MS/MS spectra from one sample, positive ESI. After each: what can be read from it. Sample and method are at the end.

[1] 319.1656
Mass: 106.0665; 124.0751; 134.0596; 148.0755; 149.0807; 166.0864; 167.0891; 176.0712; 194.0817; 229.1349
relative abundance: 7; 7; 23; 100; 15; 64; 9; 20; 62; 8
assignment: -; C7H10NO+; C8H8NO+; C9H10NO+; -; C9H12NO2+; -; C10H10NO2+; C10H12NO3+; -
ID: Likely formula C17H22N2O4 ([M+H]+, ion C17H23N2O4+). Retention 4.1 min.

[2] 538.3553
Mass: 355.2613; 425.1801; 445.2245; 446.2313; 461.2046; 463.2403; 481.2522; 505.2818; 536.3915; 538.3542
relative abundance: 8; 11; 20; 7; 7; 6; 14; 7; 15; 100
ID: No annotation. Retention 5.0 min.

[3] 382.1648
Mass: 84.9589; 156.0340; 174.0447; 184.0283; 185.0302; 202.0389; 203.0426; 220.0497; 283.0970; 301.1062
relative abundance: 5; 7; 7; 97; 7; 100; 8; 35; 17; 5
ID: No annotation. Retention 0.7 min.

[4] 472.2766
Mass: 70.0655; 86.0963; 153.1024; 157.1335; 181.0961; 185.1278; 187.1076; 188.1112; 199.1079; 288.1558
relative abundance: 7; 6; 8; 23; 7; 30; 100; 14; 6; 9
assignment: C4H8N+; C5H12N+; C8H13N2O+; C8H17N2O+; -; C9H17N2O2+; C8H15N2O3+; -; C9H15N2O3+; C12H22N3O5+
ID: Likely formula C21H37N5O7 ([M+H]+, ion C21H38N5O7+). Class: Polypeptides. Retention 2.7 min.
Candidates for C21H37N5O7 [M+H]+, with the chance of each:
  CC(C)CC(N)C(=O)NC(C)C(=O)NC(C(=O)N1CCCC1C(=O)NC(C)C(=O)O)C(C)O (in silico), p=0.08
  CCC(C)C(N)C(=O)NC(C)C(=O)NC(C(=O)N1CCCC1C(=O)NC(C)C(=O)O)C(C)O (in silico), p=0.03
  none of these, p=0.89

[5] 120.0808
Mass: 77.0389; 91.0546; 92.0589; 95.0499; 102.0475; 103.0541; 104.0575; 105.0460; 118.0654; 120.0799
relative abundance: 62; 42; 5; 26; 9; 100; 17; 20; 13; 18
assignment: C6H5+ loss of C2H5N; C7H7+ loss of CH3N; -; -; -; C8H7+ loss of NH3; -; -; -; C8H10N+ precursor
ID: The ion is C8H10N+. Retention 0.6 min.

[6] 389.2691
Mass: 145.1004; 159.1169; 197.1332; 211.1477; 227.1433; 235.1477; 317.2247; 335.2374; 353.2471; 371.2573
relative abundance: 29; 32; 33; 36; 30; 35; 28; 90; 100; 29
assignment: C11H13+; C12H15+; C15H17+; C16H19+; C16H19O+; -; -; C24H31O+ loss of 3 H2O; C24H33O2+ loss of 2 H2O; C24H35O3+ loss of H2O
ID: The ion is C24H37O4+. Class: Steroids and steroid derivatives. Retention 5.0 min.

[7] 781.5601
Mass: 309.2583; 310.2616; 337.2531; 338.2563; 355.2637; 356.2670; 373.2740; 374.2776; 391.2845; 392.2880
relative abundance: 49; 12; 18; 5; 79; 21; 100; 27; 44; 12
assignment: C23H33+; -; C24H33O+; -; C24H35O2+; -; C24H37O3+; -; C24H39O4+; -
ID: The ion is C48H77O8+. Retention 5.8 min.

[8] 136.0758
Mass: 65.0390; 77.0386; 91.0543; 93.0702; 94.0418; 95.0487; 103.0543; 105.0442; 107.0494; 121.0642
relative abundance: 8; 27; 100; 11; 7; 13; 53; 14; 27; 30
assignment: C5H5+ loss of C3H5NO; C6H5+ loss of C2H5NO; C7H7+ loss of CH3NO; C7H9+ loss of HNCO; -; C6H7O+ loss of C2H3N; -; -; C7H7O+ loss of CH3N; -
ID: The ion is C8H10NO+. May be an in-source fragment. Retention 0.4 min.

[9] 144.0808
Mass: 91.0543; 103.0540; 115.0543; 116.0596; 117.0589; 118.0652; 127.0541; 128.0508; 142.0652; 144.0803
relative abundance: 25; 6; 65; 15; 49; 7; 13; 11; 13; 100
assignment: C7H7+ loss of C3H3N; C8H7+ loss of C2H3N; C9H7+ loss of CH3N; -; -; -; C10H7+ loss of NH3; -; -; C10H10N+ precursor
ID: The ion is C10H10N+. Class: Indoles and derivatives. Retention 1.8 min.

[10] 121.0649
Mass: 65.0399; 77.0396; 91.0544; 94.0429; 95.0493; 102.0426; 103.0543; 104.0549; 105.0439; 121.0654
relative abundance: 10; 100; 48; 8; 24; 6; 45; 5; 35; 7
assignment: -; C6H5+ loss of C2H4O; C7H7+ loss of CH2O; -; C6H7O+ loss of C2H2; -; C8H7+ loss of H2O; -; -; C8H9O+ precursor
ID: The ion is C8H9O+. May be an in-source fragment. Retention 0.4 min.

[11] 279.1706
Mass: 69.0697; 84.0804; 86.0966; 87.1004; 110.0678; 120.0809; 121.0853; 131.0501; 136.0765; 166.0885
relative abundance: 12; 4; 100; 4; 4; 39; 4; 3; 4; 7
assignment: C5H9+; C5H10N+; C5H12N+; -; -; C8H10N+; -; -; C8H10NO+; -
ID: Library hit: H-Leu-Phe-OH; C15H22N2O3; [M+H]+; CC(C)CC(N)C(=O)NC(Cc1ccccc1)C(=O)O. Stereochemistry is not determined. (Organic acids and derivatives > Carboxylic acids and derivatives). Retention 3.1 min.

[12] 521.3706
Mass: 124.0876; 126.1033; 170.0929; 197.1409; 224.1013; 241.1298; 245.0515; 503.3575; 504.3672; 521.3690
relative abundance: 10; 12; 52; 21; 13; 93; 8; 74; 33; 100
assignment: C6H10N3+; C6H12N3+; C7H12N3O2+; -; -; C10H17N4O3+; -; -; C28H48N4O4+•; C28H49N4O5+ precursor
ID: Likely formula C28H48N4O5 ([M+H]+, ion C28H49N4O5+). Retention 5.1 min.
Candidates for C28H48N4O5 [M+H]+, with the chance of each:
  CCCCCCC(O)CC=CCCCCCCCC(=O)NCCC(=O)NC(Cc1cncn1C)C(=O)O (in silico), p=0.14
  none of these, p=0.86

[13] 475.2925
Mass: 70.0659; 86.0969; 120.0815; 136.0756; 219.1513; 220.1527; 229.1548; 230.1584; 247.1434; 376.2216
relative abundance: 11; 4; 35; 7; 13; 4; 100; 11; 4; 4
assignment: C4H8N+; C5H12N+; C8H10N+; C8H10NO+; -; -; C11H21N2O3+; -; C14H19N2O2+; -
ID: Likely formula C25H38N4O5 ([M+H]+, ion C25H39N4O5+). Retention 3.8 min.
Candidates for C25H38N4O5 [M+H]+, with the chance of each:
  CCC(C)C(NC(=O)C1CCCN1C(=O)C(Cc1ccccc1)NC(=O)C(N)C(C)C)C(=O)O (in silico), p=0.12
  CC(C)CC(NC(=O)C1CCCN1C(=O)C(Cc1ccccc1)NC(=O)C(N)C(C)C)C(=O)O (in silico), p=0.05
  none of these, p=0.83

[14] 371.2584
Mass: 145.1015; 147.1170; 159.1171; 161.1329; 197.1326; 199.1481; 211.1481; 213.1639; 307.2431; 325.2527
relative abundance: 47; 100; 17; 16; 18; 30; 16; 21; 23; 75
assignment: C11H13+; C11H15+; C12H15+; C12H17+; C15H17+; C15H19+; C16H19+; C16H21+; C23H31+ loss of CH2O2 + H2O; C23H33O+ loss of CH2O2
ID: The ion is C24H35O3+. Class: Steroids and steroid derivatives. Retention 5.9 min.

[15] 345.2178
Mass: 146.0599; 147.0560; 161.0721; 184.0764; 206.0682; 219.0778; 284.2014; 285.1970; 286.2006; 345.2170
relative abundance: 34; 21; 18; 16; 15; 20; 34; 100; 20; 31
assignment: C9H8NO+; C8H7N2O+; C9H9N2O+; C12H10NO+; C10H10N2O3+•; -; C19H26NO+ loss of CH3NO2; C18H25N2O+ loss of C2H4O2; -; C20H29N2O3+ precursor
ID: Likely formula C20H28N2O3 ([M+H]+, ion C20H29N2O3+). Retention 5.5 min.

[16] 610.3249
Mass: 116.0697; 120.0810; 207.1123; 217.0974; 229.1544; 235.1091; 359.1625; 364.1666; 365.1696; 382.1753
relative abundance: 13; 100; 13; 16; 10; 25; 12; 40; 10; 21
assignment: -; C8H10N+; C11H15N2O2+; C12H13N2O2+; C11H21N2O3+; -; C22H21N3O2+•; C21H22N3O3+; -; C21H24N3O4+
ID: Likely formula C32H43N5O7 ([M+H]+, ion C32H44N5O7+). Retention 4.2 min.
Candidates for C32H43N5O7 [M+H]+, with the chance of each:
  CC(C)CC(NC(=O)C(Cc1ccccc1)NC(=O)C(CO)NC(=O)C(N)Cc1ccccc1)C(=O)N1CCCC1C(=O)O (in silico), p=0.14
  CCC(C)C(NC(=O)C(Cc1ccccc1)NC(=O)C(CO)NC(=O)C(N)Cc1ccccc1)C(=O)N1CCCC1C(=O)O (in silico), p=0.10
  none of these, p=0.76

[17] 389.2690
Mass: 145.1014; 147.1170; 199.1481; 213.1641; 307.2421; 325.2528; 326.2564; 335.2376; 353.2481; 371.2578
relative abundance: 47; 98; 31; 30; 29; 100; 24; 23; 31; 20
assignment: C11H13+; C11H15+; C15H19+; C16H21+; C23H31+ loss of CH6O4; C23H33O+ loss of CH2O2 + H2O; -; C24H31O+ loss of 3 H2O; C24H33O2+ loss of 2 H2O; C24H35O3+ loss of H2O
ID: The ion is C24H37O4+. Class: Steroids and steroid derivatives. Retention 5.9 min.

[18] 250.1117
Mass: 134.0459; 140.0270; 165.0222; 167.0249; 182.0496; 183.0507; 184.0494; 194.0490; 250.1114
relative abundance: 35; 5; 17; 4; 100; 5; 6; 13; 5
assignment: C5H4N5+; C5H6N3S+; C6H5N4S+ loss of C5H11N; -; C6H8N5S+ loss of C5H8; -; -; C7H8N5S+ loss of C4H8; C11H16N5S+ precursor
ID: Likely formula C11H15N5S ([M+H]+, ion C11H16N5S+). Class: Imidazopyrimidines. Retention 4.6 min.
Candidates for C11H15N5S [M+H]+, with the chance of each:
  N-(3-methylbut-2-enyl)-2-methylsulfanyl-7H-purin-6-amine, CSc1nc(NCC=C(C)C)c2[nH]cnc2n1, p=0.34
  none of these, p=0.66

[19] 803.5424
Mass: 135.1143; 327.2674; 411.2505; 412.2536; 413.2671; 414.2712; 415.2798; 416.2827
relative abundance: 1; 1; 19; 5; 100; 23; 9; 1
assignment: -; -; C24H36NaO4+; -; C24H38NaO4+; -; -; -
ID: The ion is C48H76NaO8+. Class: Steroids and steroid derivatives. Retention 5.6 min.

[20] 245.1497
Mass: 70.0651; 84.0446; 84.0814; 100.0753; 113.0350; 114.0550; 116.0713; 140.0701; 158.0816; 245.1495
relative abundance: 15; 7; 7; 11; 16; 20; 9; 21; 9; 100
assignment: C4H8N+; C4H6NO+; C5H10N+; C5H10NO+; C4H5N2O2+; C5H8NO2+; C5H10NO2+; C7H10NO2+; C7H12NO3+ loss of C4H9NO; C11H21N2O4+ precursor
ID: The ion is C11H21N2O4+. Retention 0.3 min.

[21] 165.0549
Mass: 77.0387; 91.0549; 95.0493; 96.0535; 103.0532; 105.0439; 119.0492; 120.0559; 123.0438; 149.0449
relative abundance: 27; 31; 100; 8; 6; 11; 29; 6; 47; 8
assignment: C6H5+ loss of C3H4O3; C7H7+ loss of C2H2O3; C6H7O+ loss of C3H2O2; -; -; -; C8H7O+ loss of CH2O2; -; C7H7O2+ loss of C2H2O; -
ID: The ion is C9H9O3+. Retention 0.4 min.

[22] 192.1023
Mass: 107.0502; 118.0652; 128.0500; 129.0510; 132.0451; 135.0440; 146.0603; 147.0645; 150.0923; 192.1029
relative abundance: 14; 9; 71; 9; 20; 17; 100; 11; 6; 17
assignment: C7H7O+ loss of C4H7NO; C8H8N+ loss of C3H6O2; C9H6N+ loss of C2H8O2; -; C8H6NO+ loss of C3H8O; C8H7O2+ loss of C3H7N; C9H8NO+ loss of C2H6O; -; C9H12NO+ loss of C2H2O; C11H14NO2+ precursor
ID: The ion is C11H14NO2+. Retention 3.0 min.

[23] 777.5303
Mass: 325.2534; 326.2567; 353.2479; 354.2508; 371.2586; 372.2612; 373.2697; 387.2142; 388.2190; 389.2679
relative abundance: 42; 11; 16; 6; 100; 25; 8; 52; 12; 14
assignment: C23H33O+; -; C24H33O2+; -; C24H35O3+; -; -; -; -; C24H37O4+
ID: The ion is C48H73O8+. Class: Steroids and steroid derivatives. Retention 5.9 min.

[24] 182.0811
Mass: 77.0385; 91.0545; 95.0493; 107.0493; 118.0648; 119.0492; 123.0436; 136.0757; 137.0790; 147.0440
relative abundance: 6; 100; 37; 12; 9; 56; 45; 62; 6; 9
assignment: C6H5+ phenyl; C7H7+ benzyl/tropylium; C6H7O+ (*c1ccc(O)cc1); C7H7O+ hydroxybenzyl; C8H8N+ loss of CH2O2 + H2O; C8H7O+ loss of CH5NO2; C7H7O2+ loss of C2H5NO; C8H10NO+ tyrosine immonium; -; C9H7O2+ loss of H2O + NH3
ID: Tyrosine, C9H11NO3, [M+H]+, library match (level 2). SMILES NC(Cc1ccc(O)cc1)C(=O)O. Compound class: Organic acids and derivatives / Carboxylic acids and derivatives. Retention 0.3 min.

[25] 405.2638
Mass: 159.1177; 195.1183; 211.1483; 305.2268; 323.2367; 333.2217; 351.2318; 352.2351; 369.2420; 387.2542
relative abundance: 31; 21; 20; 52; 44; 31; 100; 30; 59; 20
assignment: C12H15+; -; C16H19+; C23H29+; C23H31O+ loss of CH6O4; C24H29O+ loss of H8O4; C24H31O2+ loss of 3 H2O; -; C24H33O3+ loss of 2 H2O; C24H35O4+ loss of H2O
ID: Neutral formula C24H36O5 ([M+H]+); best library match 3a-7,12-diketo-cholanic-acid, SMILES CC(CCC(=O)O)C1CCC2C3C(=O)CC4CC(O)CCC4(C)C3CC(=O)C12C. Class: Lipids and lipid-like molecules / Steroids and steroid derivatives. Retention 4.8 min.

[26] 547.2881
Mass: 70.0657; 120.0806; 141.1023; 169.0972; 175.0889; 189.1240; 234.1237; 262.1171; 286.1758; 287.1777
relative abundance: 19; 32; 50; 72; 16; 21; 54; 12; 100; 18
assignment: C4H8N+; C8H10N+; C7H13N2O+; C8H13N2O2+; -; C8H17N2O3+; C12H16N3O2+; -; C13H24N3O4+; -
ID: Likely formula C26H38N6O7 ([M+H]+, ion C26H39N6O7+). Class: Polypeptides. Retention 3.5 min.
Candidates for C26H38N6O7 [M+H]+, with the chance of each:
  CC(NC(=O)C1CCCN1C(=O)C(Cc1ccccc1)NC(=O)C(N)CC(N)=O)C(=O)NC(C(=O)O)C(C)C (in silico), p=0.23
  none of these, p=0.77

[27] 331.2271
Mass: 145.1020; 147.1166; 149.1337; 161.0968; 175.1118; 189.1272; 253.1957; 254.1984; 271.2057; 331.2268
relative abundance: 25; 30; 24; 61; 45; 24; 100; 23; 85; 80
assignment: C11H13+; C11H15+; -; C11H13O+; C12H15O+; C13H17O+; C19H25+ loss of C2H6O3; -; C19H27O+ loss of C2H4O2; C21H31O3+ precursor
ID: The ion is C21H31O3+. Retention 4.4 min.
Candidates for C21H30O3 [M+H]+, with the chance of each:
  CC(=O)OC1CCC2(C)C(CCC3C4=CCC(=O)C4(C)CCC32)C1, p=0.11
  CC(=O)OC1CCC2(C)C(CCC3C4=CC(=O)CC4(C)CCC32)C1, p=0.07
  CC(=O)OC1CCC2(C)C(CCC3C4CCC(=O)C(C)=C4CC32)C1, p=0.05
  CC(=O)OC1CCC2(C)C3=CC(=O)C4(C)CCCC4C3CCC2C1, p=0.04
  none of these, p=0.73

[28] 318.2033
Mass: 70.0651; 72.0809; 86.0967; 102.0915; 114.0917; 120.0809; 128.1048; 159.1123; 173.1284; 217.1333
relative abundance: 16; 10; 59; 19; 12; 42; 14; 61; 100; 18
assignment: C4H8N+; C4H10N+; C5H12N+; C5H12NO+; C6H12NO+; C8H10N+; -; C7H15N2O2+; C8H17N2O2+; C13H17N2O+
ID: Likely formula C14H27N3O5 ([M+H]+, ion C14H28N3O5+). Retention 2.8 min.
Candidates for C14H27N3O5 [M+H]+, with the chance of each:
  Ser-Leu-Val, CC(C)CC(NC(=O)C(N)CO)C(=O)NC(C(=O)O)C(C)C, p=0.04
  Ser-Val-Ile, CCC(C)C(NC(=O)C(NC(=O)C(N)CO)C(C)C)C(=O)O, p=0.03
  Ser-Val-Leu, CC(C)CC(NC(=O)C(NC(=O)C(N)CO)C(C)C)C(=O)O, p=0.03
  none of these, p=0.90

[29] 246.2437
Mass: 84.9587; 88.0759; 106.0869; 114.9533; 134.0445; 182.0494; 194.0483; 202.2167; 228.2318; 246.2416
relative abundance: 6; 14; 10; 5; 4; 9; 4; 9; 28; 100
assignment: -; C4H10NO+; C4H12NO2+; -; -; -; -; C12H28NO+ loss of C2H4O; C14H30NO+ loss of H2O; C14H32NO2+ precursor
ID: The ion is C14H32NO2+. Retention 4.6 min.
Candidates, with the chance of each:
  2-[decyl(2-hydroxyethyl)amino]ethanol, CCCCCCCCCCN(CCO)CCO as [M+H]+, p=0.43
  Myristic acid, CCCCCCCCCCCCCC(=O)O as [M+NH4]+, p=0.12
  none of these, p=0.45

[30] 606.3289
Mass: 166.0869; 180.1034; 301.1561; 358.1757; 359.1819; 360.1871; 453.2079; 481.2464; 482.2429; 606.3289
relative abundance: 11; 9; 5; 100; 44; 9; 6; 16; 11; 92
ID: No confident match or formula. Retention 4.4 min.

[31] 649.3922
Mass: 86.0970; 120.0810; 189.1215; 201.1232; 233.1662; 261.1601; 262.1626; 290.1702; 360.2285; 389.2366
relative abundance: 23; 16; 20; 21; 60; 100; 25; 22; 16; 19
assignment: C5H12N+; C8H10N+; -; C9H17N2O3+; -; C15H21N2O2+; -; -; C20H30N3O3+; C12H33N6O8+
ID: Likely formula C32H52N6O8 ([M+H]+, ion C32H53N6O8+). Class: Polypeptides. Retention 4.0 min.

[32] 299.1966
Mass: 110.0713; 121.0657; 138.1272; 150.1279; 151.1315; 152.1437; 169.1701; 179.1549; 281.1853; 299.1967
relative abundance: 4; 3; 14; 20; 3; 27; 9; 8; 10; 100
assignment: -; C8H9O+; C9H16N+; C10H16N+; -; C10H18N+; C10H21N2+; C11H19N2+; C15H25N2O3+ loss of H2O; C15H27N2O4+ precursor
ID: Likely formula C15H26N2O4 ([M+H]+, ion C15H27N2O4+). Retention 0.5 min.
Candidates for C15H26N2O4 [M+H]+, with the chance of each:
  O=C(O)CCC(O)C(=O)NCC1CCCN2CCCCC12 (in silico), p=0.16
  O=C(CC(O)CO)C(=O)NCC1CCCN2CCCCC12 (in silico), p=0.03
  none of these, p=0.81

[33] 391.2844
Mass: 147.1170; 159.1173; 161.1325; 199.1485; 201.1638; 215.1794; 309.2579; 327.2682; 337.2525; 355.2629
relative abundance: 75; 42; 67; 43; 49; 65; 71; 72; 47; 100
assignment: C11H15+; C12H15+; C12H17+; C15H19+; C15H21+; C16H23+; C23H33+ loss of CH6O4; C23H35O+ loss of CH2O2 + H2O; C24H33O+ loss of 3 H2O; C24H35O2+ loss of 2 H2O
ID: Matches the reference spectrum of 12-Ketolithocholic acid. Formula C24H38O4, ion [M+H]+, structure CC(CCC(=O)O)C1CCC2C3CCC4CC(O)CCC4(C)C3CC(=O)C12C. A positional isomer or stereoisomer could give the same spectrum. Class: Lipids and lipid-like molecules > Steroids and steroid derivatives. Retention 5.6 min.

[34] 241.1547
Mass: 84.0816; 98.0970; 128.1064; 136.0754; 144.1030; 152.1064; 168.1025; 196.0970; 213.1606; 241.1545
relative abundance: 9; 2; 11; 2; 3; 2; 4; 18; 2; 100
assignment: C5H10N+; C6H12N+; C7H14NO+; C8H10NO+; C7H14NO2+ loss of C5H7NO; C9H14NO+ loss of C3H7NO2; C9H14NO2+ loss of C3H7NO; C10H14NO3+ loss of C2H7N; C11H21N2O2+ loss of CO; C12H21N2O3+ precursor
ID: The ion is C12H21N2O3+. Retention 0.4 min.

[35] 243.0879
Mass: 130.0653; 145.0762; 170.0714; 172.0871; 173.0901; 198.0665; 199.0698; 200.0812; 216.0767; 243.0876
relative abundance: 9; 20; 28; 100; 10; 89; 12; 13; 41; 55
assignment: C9H8N+; C9H9N2+ loss of C3H2N2O2; C10H8N3+ loss of C2H3NO2; C10H10N3+ loss of C2HNO2; -; C11H8N3O+ loss of CH3NO; -; C11H10N3O+ loss of HNCO; C11H10N3O2+ loss of HCN; C12H11N4O2+ precursor
ID: lumichrome, C12H10N4O2, [M+H]+, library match (level 2). SMILES n1c(O)nc2nc3cc(C)c(C)cc3nc2c1O A positional isomer or stereoisomer could give the same spectrum. Retention 3.7 min.

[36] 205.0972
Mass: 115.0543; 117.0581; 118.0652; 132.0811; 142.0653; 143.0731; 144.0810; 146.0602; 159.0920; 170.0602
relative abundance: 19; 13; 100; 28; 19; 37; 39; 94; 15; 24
assignment: C9H7+ loss of C2H6N2O2; C8H7N+•; C8H8N+ (*c1c[nH]c2ccccc12); C9H10N+ (*Cc1c[nH]c2ccccc12); C10H8N+ loss of CH5NO2; C10H9N+•; C10H10N+ loss of CH3NO2; C9H8NO+ loss of C2H5NO; C10H11N2+ tryptophan immonium; C11H8NO+ loss of H2O + NH3
ID: Putatively Tryptophan (C11H12N2O2, [M+H]+): NC(Cc1c[nH]c2ccccc12)C(=O)O No standard was run, so an isomer is possible. Compound class: Organoheterocyclic compounds / Indoles and derivatives. Retention 1.4 min.

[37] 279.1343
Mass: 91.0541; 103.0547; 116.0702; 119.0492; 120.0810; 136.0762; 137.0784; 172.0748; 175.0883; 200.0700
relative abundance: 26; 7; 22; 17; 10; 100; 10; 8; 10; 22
assignment: C7H7+; C8H7+; C5H10NO2+; C8H7O+; C8H10N+; C8H10NO+; -; -; -; C12H10NO2+ loss of C2H9NO2
ID: tyrosyl-proline, NC(Cc1ccc(O)cc1)C(=O)N1CCCC1C(=O)O or a close isomer (C14H18N2O4, [M+H]+). Class: Carboxylic acids and derivatives. Retention 1.3 min.
Candidates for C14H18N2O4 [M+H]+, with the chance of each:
  tyrosyl-proline, NC(Cc1ccc(O)cc1)C(=O)N1CCCC1C(=O)O, p=0.92
  none of these, p=0.08

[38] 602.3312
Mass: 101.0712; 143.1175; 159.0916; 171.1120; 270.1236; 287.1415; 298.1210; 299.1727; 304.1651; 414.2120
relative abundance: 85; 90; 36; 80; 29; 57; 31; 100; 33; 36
assignment: C4H9N2O+; C7H15N2O+; C10H11N2+; -; C15H16N3O2+; C19H17N3+•; -; -; C16H22N3O3+; C18H30N4O7+•
ID: Likely formula C29H43N7O7 ([M+H]+, ion C29H44N7O7+). Retention 3.8 min.
Candidates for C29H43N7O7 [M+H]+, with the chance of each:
  CC(C)CC(NC(=O)CN)C(=O)NC(CCC(N)=O)C(=O)NC(Cc1c[nH]c2ccccc12)C(=O)NC(C(=O)O)C(C)C (in silico), p=0.07
  CCC(C)C(NC(=O)CN)C(=O)NC(CCC(N)=O)C(=O)NC(Cc1c[nH]c2ccccc12)C(=O)NC(C(=O)O)C(C)C (in silico), p=0.05
  none of these, p=0.88

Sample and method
Organism or sample type: Acinonyx jubatus
Instrument: maXis
Material: feces
Method: C18 UHPLC, maXis Q-TOF, positive mode
Extract: 50% methanol
Treatment: diet transition phase 1
Project: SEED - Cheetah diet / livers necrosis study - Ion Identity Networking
Keywords: cheetah, liver, diet, food, fecal
Repository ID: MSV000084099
